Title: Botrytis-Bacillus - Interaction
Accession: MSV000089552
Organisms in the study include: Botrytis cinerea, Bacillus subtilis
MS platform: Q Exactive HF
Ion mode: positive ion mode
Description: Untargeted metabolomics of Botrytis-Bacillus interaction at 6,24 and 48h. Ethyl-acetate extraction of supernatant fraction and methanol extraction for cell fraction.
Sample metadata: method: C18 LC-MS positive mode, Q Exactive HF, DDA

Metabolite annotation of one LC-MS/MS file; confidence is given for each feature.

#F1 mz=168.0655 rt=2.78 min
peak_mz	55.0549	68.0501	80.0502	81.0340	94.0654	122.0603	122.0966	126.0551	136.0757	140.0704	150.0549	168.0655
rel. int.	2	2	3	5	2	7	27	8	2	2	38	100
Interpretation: Ion C8H10NO3+, likely [M+H]+ of C8H9NO3; structure open. (p = 0.97).
Peak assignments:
  168.0655 C8H10NO3+ (precursor)
  150.0549 C8H8NO2+
  140.0704 C7H10NO2+
  126.0551 C6H8NO2+
  122.0603 C7H8NO+
  94.0654 C6H8N+
  81.0340 C5H5O+
  80.0502 C5H6N+
  68.0501 C4H6N+
  55.0549 C4H7+

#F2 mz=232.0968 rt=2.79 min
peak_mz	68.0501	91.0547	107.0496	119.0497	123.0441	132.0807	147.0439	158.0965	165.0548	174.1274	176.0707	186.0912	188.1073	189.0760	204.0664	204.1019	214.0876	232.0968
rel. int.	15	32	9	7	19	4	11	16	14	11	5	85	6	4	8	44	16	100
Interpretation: Ion C13H14NO3+, likely [M+H]+ of C13H13NO3; structure open. (p = 0.74).
Peak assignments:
  232.0968 C13H14NO3+ (precursor)
  214.0876 C13H12NO2+
  204.1019 C12H14NO2+
  204.0664 C11H10NO3+
  188.1073 C12H14NO+
  186.0912 C12H12NO+
  176.0707 C10H10NO2+
  165.0548 C9H9O3+
  158.0965 C11H12N+
  147.0439 C9H7O2+
  132.0807 C9H10N+
  123.0441 C7H7O2+
  119.0497 C8H7O+
  107.0496 C7H7O+
  91.0547 C7H7+
  68.0501 C4H6N+
Chance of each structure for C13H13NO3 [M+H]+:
  3-(4-hydroxyphenyl)-2-pyrrol-1-ylpropanoic acid, O=C(O)C(Cc1ccc(O)cc1)n1cccc1 21%
  other 79%

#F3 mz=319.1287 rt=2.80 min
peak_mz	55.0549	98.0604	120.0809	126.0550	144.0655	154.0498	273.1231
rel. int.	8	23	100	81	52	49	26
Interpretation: Ion C16H19N2O5+, likely [M+H]+ of C16H18N2O5; structure open. (p = 0.98).
Peak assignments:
  273.1231 C15H17N2O3+
  154.0498 C7H8NO3+
  144.0655 C6H10NO3+
  126.0550 C6H8NO2+
  120.0809 C8H10N+
  98.0604 C5H8NO+
  55.0549 C4H7+

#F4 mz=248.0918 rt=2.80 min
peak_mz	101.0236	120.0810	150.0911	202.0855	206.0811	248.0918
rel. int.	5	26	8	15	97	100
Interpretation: Tentative composition C13H14NO4+. (p = 0.73).
Peak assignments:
  248.0918 C13H14NO4+ (precursor)
  206.0811 C11H12NO3+
  150.0911 C9H12NO+
  120.0810 C8H10N+
  101.0236 C4H5O3+

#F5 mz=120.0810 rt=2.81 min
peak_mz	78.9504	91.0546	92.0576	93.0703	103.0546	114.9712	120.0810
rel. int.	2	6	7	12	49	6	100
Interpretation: Composition C8H10N+; not identified further. Possibly formed in the source. (p = 1.00).
Peak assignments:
  120.0810 C8H10N+ (precursor)
  103.0546 C8H7+
  93.0703 C7H9+
  91.0546 C7H7+

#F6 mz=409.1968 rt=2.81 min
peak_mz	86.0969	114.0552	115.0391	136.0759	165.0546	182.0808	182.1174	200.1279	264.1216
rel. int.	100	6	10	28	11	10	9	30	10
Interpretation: Ion C20H29N2O7+, likely [M+H]+ of C20H28N2O7; structure open. (p = 0.95).
Peak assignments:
  200.1279 C10H18NO3+
  182.1174 C10H16NO2+
  182.0808 C9H12NO3+
  165.0546 C9H9O3+
  136.0759 C8H10NO+
  115.0391 C5H7O3+
  114.0552 C5H8NO2+
  86.0969 C5H12N+

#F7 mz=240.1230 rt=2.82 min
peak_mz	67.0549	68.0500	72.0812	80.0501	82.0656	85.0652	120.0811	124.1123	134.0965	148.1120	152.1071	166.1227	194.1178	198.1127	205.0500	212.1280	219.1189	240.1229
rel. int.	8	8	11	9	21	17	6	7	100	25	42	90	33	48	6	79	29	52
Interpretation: Ion C12H18NO4+, likely [M+H]+ of C12H17NO4; structure open. (p = 0.84).
Peak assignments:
  240.1229 C12H18NO4+ (precursor)
  212.1280 C11H18NO3+
  198.1127 C10H16NO3+
  194.1178 C11H16NO2+
  166.1227 C10H16NO+
  152.1071 C9H14NO+
  148.1120 C10H14N+
  134.0965 C9H12N+
  124.1123 C8H14N+
  120.0811 C8H10N+
  85.0652 C5H9O+
  82.0656 C5H8N+
  80.0501 C5H6N+
  72.0812 C4H10N+
  68.0500 C4H6N+
  67.0549 C5H7+

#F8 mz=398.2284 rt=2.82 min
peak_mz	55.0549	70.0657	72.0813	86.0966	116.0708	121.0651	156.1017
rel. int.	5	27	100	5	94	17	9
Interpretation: Ion C19H32N3O6+, likely [M+H]+ of C19H31N3O6; structure open. (p = 0.98).
Peak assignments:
  156.1017 C8H14NO2+
  121.0651 C8H9O+
  116.0708 C5H10NO2+
  86.0966 C5H12N+
  72.0813 C4H10N+
  70.0657 C4H8N+
  55.0549 C4H7+

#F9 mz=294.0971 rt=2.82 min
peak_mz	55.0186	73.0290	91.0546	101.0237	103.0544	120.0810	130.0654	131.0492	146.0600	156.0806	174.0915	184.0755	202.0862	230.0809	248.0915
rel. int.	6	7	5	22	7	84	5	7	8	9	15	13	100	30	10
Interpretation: Ion C14H16NO6+, likely [M+H]+ of C14H15NO6; structure open. Likely class: Carboxylic acids and derivatives. (p = 1.00).
Peak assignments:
  248.0915 C13H14NO4+
  230.0809 C13H12NO3+
  202.0862 C12H12NO2+
  184.0755 C12H10NO+
  174.0915 C11H12NO+
  156.0806 C11H10N+
  146.0600 C9H8NO+
  131.0492 C9H7O+
  130.0654 C9H8N+
  120.0810 C8H10N+
  103.0544 C8H7+
  101.0237 C4H5O3+
  91.0546 C7H7+
  73.0290 C3H5O2+
  55.0186 C3H3O+
Chance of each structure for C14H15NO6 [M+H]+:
  O=C(O)CCC(=O)C(=O)NC(Cc1ccccc1)C(=O)O (in silico) 19%
  O=C(CCC(=O)C(=O)O)NC(Cc1ccccc1)C(=O)O (in silico) 3%
  other 78%

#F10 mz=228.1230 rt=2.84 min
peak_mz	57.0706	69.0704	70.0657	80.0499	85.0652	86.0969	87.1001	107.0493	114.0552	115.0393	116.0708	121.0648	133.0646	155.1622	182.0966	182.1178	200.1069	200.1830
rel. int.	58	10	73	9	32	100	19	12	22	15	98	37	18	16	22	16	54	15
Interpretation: Ion C11H18NO4+, likely [M+H]+ of C11H17NO4; structure open. (p = 0.98).
Peak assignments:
  182.1178 C10H16NO2+
  133.0646 C9H9O+
  121.0648 C8H9O+
  116.0708 C5H10NO2+
  115.0393 C5H7O3+
  114.0552 C5H8NO2+
  107.0493 C7H7O+
  86.0969 C5H12N+
  85.0652 C5H9O+
  80.0499 C5H6N+
  70.0657 C4H8N+
  69.0704 C5H9+
  57.0706 C4H9+

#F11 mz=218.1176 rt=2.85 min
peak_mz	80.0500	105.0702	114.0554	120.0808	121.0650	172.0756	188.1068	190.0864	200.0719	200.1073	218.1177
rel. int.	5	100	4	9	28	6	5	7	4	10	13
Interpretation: Composition C13H16NO2+; not identified further. (p = 1.00).
Peak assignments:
  218.1177 C13H16NO2+ (precursor)
  200.1073 C13H14NO+
  190.0864 C11H12NO2+
  188.1068 C12H14NO+
  172.0756 C11H10NO+
  121.0650 C8H9O+
  120.0808 C8H10N+
  114.0554 C5H8NO2+
  105.0702 C8H9+
  80.0500 C5H6N+

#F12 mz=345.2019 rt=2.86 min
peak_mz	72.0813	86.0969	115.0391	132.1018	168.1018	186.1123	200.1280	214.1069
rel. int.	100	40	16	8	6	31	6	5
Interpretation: Ion C16H29N2O6+, likely [M+H]+ of C16H28N2O6; structure open. Likely class: Carboxylic acids and derivatives. (p = 0.99).
Peak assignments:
  214.1069 C10H16NO4+
  200.1280 C10H18NO3+
  186.1123 C9H16NO3+
  168.1018 C9H14NO2+
  132.1018 C6H14NO2+
  115.0391 C5H7O3+
  86.0969 C5H12N+
  72.0813 C4H10N+

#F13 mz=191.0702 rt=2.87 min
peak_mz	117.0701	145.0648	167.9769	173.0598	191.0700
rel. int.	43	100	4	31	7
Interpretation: Composition C11H11O3+; not identified further. (p = 1.00).
Peak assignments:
  191.0700 C11H11O3+ (precursor)
  173.0598 C11H9O2+
  145.0648 C10H9O+
  117.0701 C9H9+

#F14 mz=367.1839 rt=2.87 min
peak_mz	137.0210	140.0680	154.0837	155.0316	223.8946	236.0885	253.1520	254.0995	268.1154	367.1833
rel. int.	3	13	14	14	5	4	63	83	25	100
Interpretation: Ion C16H28N2NaO6+, likely [M+Na]+ of C16H28N2O6; structure open. (p = 0.98).
Peak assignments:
  367.1833 C16H28N2NaO6+ (precursor)
  268.1154 C11H19NNaO5+
  254.0995 C10H17NNaO5+
  253.1520 C11H22N2NaO3+
  155.0316 C5H8NaO4+
  154.0837 C6H13NNaO2+
  140.0680 C5H11NNaO2+
  137.0210 C5H6NaO3+
Chance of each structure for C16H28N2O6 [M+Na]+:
  CC(C)CC(NC(=O)CCCC(=O)O)C(=O)NC(C(=O)O)C(C)C (in silico) 7%
  CC(C)CC(NC(=O)C(NC(=O)CCCC(=O)O)C(C)C)C(=O)O (in silico) 3%
  other 90%

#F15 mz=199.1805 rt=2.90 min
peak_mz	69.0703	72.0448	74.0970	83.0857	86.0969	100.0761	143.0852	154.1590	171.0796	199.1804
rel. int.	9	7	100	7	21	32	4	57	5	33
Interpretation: Composition C11H23N2O+; not identified further. Possibly formed in the source. (p = 0.98).
Peak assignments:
  199.1804 C11H23N2O+ (precursor)
  154.1590 C10H20N+
  100.0761 C5H10NO+
  86.0969 C5H12N+
  83.0857 C6H11+
  74.0970 C4H12N+
  72.0448 C3H6NO+
  69.0703 C5H9+

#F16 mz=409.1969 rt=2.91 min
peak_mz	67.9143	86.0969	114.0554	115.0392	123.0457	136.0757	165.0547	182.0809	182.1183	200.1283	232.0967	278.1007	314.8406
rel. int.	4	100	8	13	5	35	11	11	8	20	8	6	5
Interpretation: Ion C20H29N2O7+, likely [M+H]+ of C20H28N2O7; structure open. (p = 0.96).
Peak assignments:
  232.0967 C13H14NO3+
  200.1283 C10H18NO3+
  182.1183 C10H16NO2+
  182.0809 C9H12NO3+
  165.0547 C9H9O3+
  136.0757 C8H10NO+
  115.0392 C5H7O3+
  114.0554 C5H8NO2+
  86.0969 C5H12N+

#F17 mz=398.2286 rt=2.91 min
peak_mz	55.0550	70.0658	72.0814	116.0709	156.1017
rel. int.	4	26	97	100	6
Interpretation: Ion C19H32N3O6+, likely [M+H]+ of C19H31N3O6; structure open. Likely class: Carboxylic acids and derivatives. (p = 0.99).
Peak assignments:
  156.1017 C8H14NO2+
  116.0709 C5H10NO2+
  72.0814 C4H10N+
  70.0658 C4H8N+
  55.0550 C4H7+

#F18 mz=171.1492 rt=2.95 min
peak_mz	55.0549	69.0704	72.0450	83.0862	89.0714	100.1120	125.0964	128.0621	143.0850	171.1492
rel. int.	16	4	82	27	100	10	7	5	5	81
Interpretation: Ion C9H19N2O+, likely [M+H]+ of C9H18N2O; structure open. (p = 0.91).
Peak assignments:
  171.1492 C9H19N2O+ (precursor)
  125.0964 C8H13O+
  100.1120 C6H14N+
  89.0714 C3H9N2O+
  83.0862 C6H11+
  72.0450 C3H6NO+
  69.0704 C5H9+
  55.0549 C4H7+
Chance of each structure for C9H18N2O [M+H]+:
  3-Cyclohexyl-1,1-dimethylurea, CN(C)C(=O)NC1CCCCC1 49%
  other 51%

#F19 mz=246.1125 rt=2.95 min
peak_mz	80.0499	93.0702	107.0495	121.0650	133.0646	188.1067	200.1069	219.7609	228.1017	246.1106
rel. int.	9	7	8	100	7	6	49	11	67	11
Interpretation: Composition C14H16NO3+; not identified further. (p = 1.00).
Peak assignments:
  246.1106 C14H16NO3+ (precursor)
  228.1017 C14H14NO2+
  200.1069 C13H14NO+
  188.1067 C12H14NO+
  133.0646 C9H9O+
  121.0650 C8H9O+
  107.0495 C7H7O+
  93.0702 C7H9+
  80.0499 C5H6N+

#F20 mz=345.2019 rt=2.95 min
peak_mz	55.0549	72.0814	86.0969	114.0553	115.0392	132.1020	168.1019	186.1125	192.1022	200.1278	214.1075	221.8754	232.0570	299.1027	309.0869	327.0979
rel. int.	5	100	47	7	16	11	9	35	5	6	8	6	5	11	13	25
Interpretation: Ion C16H29N2O6+, likely [M+H]+ of C16H28N2O6; structure open. (p = 0.98).
Peak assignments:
  214.1075 C10H16NO4+
  200.1278 C10H18NO3+
  186.1125 C9H16NO3+
  168.1019 C9H14NO2+
  132.1020 C6H14NO2+
  115.0392 C5H7O3+
  114.0553 C5H8NO2+
  86.0969 C5H12N+
  72.0814 C4H10N+
  55.0549 C4H7+

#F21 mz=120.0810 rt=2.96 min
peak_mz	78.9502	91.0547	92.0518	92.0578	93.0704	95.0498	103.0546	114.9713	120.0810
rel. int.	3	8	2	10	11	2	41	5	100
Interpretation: Composition C8H10N+; not identified further. (p = 1.00).
Peak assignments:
  120.0810 C8H10N+ (precursor)
  103.0546 C8H7+
  93.0704 C7H9+
  91.0547 C7H7+

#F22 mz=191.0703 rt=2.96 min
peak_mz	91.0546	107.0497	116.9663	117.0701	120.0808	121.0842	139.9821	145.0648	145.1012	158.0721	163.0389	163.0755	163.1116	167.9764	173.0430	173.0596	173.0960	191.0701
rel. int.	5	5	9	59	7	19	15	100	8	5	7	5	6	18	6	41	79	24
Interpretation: Composition C11H11O3+; not identified further. Possibly formed in the source. (p = 1.00).
Peak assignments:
  191.0701 C11H11O3+ (precursor)
  173.0596 C11H9O2+
  163.0755 C10H11O2+
  163.0389 C9H7O3+
  145.0648 C10H9O+
  117.0701 C9H9+
  107.0497 C7H7O+
  91.0546 C7H7+

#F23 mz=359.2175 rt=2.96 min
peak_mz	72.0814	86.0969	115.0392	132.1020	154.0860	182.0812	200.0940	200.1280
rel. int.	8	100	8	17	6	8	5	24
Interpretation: Ion C17H31N2O6+, likely [M+H]+ of C17H30N2O6; structure open. Likely class: Carboxylic acids and derivatives. (p = 0.98).
Peak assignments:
  200.1280 C10H18NO3+
  182.0812 C9H12NO3+
  154.0860 C8H12NO2+
  132.1020 C6H14NO2+
  115.0392 C5H7O3+
  86.0969 C5H12N+
  72.0814 C4H10N+
Chance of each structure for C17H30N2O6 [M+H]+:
  CCC(C)C(NC(=O)C(NC(=O)CCCC(=O)O)C(C)CC)C(=O)O (in silico) 12%
  other 88%

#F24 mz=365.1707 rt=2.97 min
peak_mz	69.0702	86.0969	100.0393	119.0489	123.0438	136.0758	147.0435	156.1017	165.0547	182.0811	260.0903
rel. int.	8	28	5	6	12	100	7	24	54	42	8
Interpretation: Ion C18H25N2O6+, likely [M+H]+ of C18H24N2O6; structure open. (p = 0.98).
Peak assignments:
  182.0811 C9H12NO3+
  165.0547 C9H9O3+
  156.1017 C8H14NO2+
  147.0435 C9H7O2+
  136.0758 C8H10NO+
  123.0438 C7H7O2+
  119.0489 C8H7O+
  100.0393 C4H6NO2+
  86.0969 C5H12N+
  69.0702 C5H9+

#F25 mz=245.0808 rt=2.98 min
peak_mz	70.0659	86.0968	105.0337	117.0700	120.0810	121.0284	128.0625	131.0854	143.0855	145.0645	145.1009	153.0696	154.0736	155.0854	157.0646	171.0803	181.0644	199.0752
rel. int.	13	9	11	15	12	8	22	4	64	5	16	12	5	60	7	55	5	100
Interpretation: Formula C14H12O4 ([M+H]+), rings plus double bonds: 9. No structure assigned.
Peak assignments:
  199.0752 C13H11O2+
  181.0644 C13H9O+
  171.0803 C12H11O+
  157.0646 C11H9O+
  155.0854 C12H11+
  153.0696 C12H9+
  145.1009 C11H13+
  145.0645 C10H9O+
  143.0855 C11H11+
  131.0854 C10H11+
  128.0625 C10H8+•
  121.0284 C7H5O2+
  117.0700 C9H9+
  105.0337 C7H5O+

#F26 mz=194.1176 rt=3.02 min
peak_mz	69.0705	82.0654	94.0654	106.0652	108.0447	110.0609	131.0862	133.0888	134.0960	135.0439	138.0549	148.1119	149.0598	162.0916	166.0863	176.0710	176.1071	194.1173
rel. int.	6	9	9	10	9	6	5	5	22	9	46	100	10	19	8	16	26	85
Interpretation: Composition C11H16NO2+; not identified further. (p = 1.00).
Peak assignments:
  194.1173 C11H16NO2+ (precursor)
  176.1071 C11H14NO+
  166.0863 C9H12NO2+
  162.0916 C10H12NO+
  149.0598 C9H9O2+
  148.1119 C10H14N+
  138.0549 C7H8NO2+
  135.0439 C8H7O2+
  134.0960 C9H12N+
  131.0862 C10H11+
  110.0609 C6H8NO+
  108.0447 C6H6NO+
  106.0652 C7H8N+
  94.0654 C6H8N+
  82.0654 C5H8N+
  69.0705 C5H9+

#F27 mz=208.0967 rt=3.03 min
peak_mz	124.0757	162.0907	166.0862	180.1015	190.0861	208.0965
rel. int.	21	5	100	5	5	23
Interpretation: Ion C11H14NO3+, likely [M+H]+ of C11H13NO3; structure open. (p = 0.94).
Peak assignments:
  208.0965 C11H14NO3+ (precursor)
  190.0861 C11H12NO2+
  180.1015 C10H14NO2+
  166.0862 C9H12NO2+
  162.0907 C10H12NO+
  124.0757 C7H10NO+

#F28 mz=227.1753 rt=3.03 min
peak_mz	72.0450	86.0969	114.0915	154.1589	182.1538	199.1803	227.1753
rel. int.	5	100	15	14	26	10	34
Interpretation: Composition C12H23N2O2+; not identified further. Likely class: Carboxylic acids and derivatives. (p = 1.00).
Peak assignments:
  227.1753 C12H23N2O2+ (precursor)
  199.1803 C11H23N2O+
  182.1538 C11H20NO+
  154.1589 C10H20N+
  114.0915 C6H12NO+
  86.0969 C5H12N+
  72.0450 C3H6NO+

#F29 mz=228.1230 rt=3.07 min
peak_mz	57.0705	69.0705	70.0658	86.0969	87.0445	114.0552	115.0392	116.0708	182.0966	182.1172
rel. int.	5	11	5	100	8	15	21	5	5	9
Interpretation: Composition C11H18NO4+; not identified further. (p = 1.00).
Peak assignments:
  182.1172 C10H16NO2+
  116.0708 C5H10NO2+
  115.0392 C5H7O3+
  114.0552 C5H8NO2+
  87.0445 C4H7O2+
  86.0969 C5H12N+
  70.0658 C4H8N+
  69.0705 C5H9+
  57.0705 C4H9+
